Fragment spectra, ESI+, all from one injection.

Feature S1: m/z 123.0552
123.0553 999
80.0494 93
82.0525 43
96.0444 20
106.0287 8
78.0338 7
The ion is C6H7N2O+. Retention time: 505 s.
Annotated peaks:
  78.0338: C5H4N+
  80.0494: C5H6N+
  96.0444: C5H6NO+
  106.0287: C6H4NO+
  123.0553: C6H7N2O+ (precursor)

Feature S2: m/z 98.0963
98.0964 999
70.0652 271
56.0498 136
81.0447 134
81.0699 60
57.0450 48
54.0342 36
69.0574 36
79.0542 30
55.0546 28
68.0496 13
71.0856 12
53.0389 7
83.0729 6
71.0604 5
The ion is C6H12N+. Retention time: 491 s.
Annotated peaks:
  54.0342: C3H4N+
  55.0546: C4H7+
  56.0498: C3H6N+
  68.0496: C4H6N+
  70.0652: C4H8N+
  71.0856: C5H11+
  81.0699: C6H9+
  98.0964: C6H12N+ (precursor)

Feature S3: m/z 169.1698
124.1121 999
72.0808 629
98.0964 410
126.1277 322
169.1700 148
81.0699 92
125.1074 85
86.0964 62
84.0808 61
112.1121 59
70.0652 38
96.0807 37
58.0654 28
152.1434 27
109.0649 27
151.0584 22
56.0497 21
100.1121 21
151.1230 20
The ion is C10H21N2+. Retention time: 497 s.
Annotated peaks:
  72.0808: C4H10N+
  81.0699: C6H9+
  84.0808: C5H10N+
  86.0964: C5H12N+
  98.0964: C6H12N+
  112.1121: C7H14N+
  124.1121: C8H14N+
  125.1074: C7H13N2+
  126.1277: C8H16N+
  169.1700: C10H21N2+ (precursor)

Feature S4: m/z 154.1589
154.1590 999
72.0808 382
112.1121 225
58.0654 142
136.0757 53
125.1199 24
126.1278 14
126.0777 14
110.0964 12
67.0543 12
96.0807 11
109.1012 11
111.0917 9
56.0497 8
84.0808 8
The ion is C10H20N+. Retention time: 532 s.
Annotated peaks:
  58.0654: C3H8N+
  72.0808: C4H10N+
  112.1121: C7H14N+
  154.1590: C10H20N+ (precursor)

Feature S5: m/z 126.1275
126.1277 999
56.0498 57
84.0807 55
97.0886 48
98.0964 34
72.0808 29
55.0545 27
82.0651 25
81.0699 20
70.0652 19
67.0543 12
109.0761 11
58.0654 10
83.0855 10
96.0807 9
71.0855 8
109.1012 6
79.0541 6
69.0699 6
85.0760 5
The ion is C8H16N+. Retention time: 331 s.
Annotated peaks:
  55.0545: C4H7+
  56.0498: C3H6N+
  58.0654: C3H8N+
  67.0543: C5H7+
  69.0699: C5H9+
  70.0652: C4H8N+
  71.0855: C5H11+
  72.0808: C4H10N+
  81.0699: C6H9+
  82.0651: C5H8N+
  83.0855: C6H11+
  84.0807: C5H10N+
  96.0807: C6H10N+
  98.0964: C6H12N+
  109.1012: C8H13+
  126.1277: C8H16N+ (precursor)

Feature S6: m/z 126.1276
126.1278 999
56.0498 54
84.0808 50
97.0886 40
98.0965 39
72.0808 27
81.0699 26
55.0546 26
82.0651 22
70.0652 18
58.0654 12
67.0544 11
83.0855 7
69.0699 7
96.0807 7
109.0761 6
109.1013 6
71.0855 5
The ion is C8H16N+. Retention time: 543 s.
Annotated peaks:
  55.0546: C4H7+
  56.0498: C3H6N+
  58.0654: C3H8N+
  67.0544: C5H7+
  69.0699: C5H9+
  70.0652: C4H8N+
  71.0855: C5H11+
  72.0808: C4H10N+
  81.0699: C6H9+
  82.0651: C5H8N+
  83.0855: C6H11+
  84.0808: C5H10N+
  96.0807: C6H10N+
  98.0965: C6H12N+
  109.1013: C8H13+
  126.1278: C8H16N+ (precursor)

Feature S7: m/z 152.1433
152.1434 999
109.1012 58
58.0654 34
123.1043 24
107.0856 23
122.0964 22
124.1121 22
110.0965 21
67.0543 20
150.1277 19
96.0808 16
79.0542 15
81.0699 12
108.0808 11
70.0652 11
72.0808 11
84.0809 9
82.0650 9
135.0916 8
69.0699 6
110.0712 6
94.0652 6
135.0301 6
The ion is C10H18N+. Retention time: 497 s.
Annotated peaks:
  58.0654: C3H8N+
  67.0543: C5H7+
  69.0699: C5H9+
  70.0652: C4H8N+
  72.0808: C4H10N+
  79.0542: C6H7+
  81.0699: C6H9+
  82.0650: C5H8N+
  84.0809: C5H10N+
  94.0652: C6H8N+
  96.0808: C6H10N+
  107.0856: C8H11+
  108.0808: C7H10N+
  109.1012: C8H13+
  110.0965: C7H12N+
  122.0964: C8H12N+
  124.1121: C8H14N+
  152.1434: C10H18N+ (precursor)

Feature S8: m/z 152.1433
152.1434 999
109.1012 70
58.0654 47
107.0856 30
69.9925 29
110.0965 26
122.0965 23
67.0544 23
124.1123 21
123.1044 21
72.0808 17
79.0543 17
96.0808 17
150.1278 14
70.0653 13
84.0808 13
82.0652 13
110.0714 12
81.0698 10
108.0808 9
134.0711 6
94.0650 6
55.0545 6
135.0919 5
The ion is C10H18N+. Retention time: 456 s.
Annotated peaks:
  55.0545: C4H7+
  58.0654: C3H8N+
  67.0544: C5H7+
  70.0653: C4H8N+
  72.0808: C4H10N+
  79.0543: C6H7+
  81.0698: C6H9+
  82.0652: C5H8N+
  84.0808: C5H10N+
  94.0650: C6H8N+
  96.0808: C6H10N+
  107.0856: C8H11+
  108.0808: C7H10N+
  109.1012: C8H13+
  110.0965: C7H12N+
  122.0965: C8H12N+
  124.1123: C8H14N+
  152.1434: C10H18N+ (precursor)

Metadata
Species: Mus musculus
Mass spectrometer: Thermo Exactive Plus Orbitrap
Run details: genotype: wild type; method: HILIC, positive mode; treatment: cystine starvation; material: bone marrow-derived macrophages; time: 9 h; chromatography: HILIC; XBridge BEH Amide (150 x 2.1mm, 2.5um)
Title: Innate immune and metabolic signaling retain damaged mitochondria at cell membranes for mitoxyperilysis
Accession: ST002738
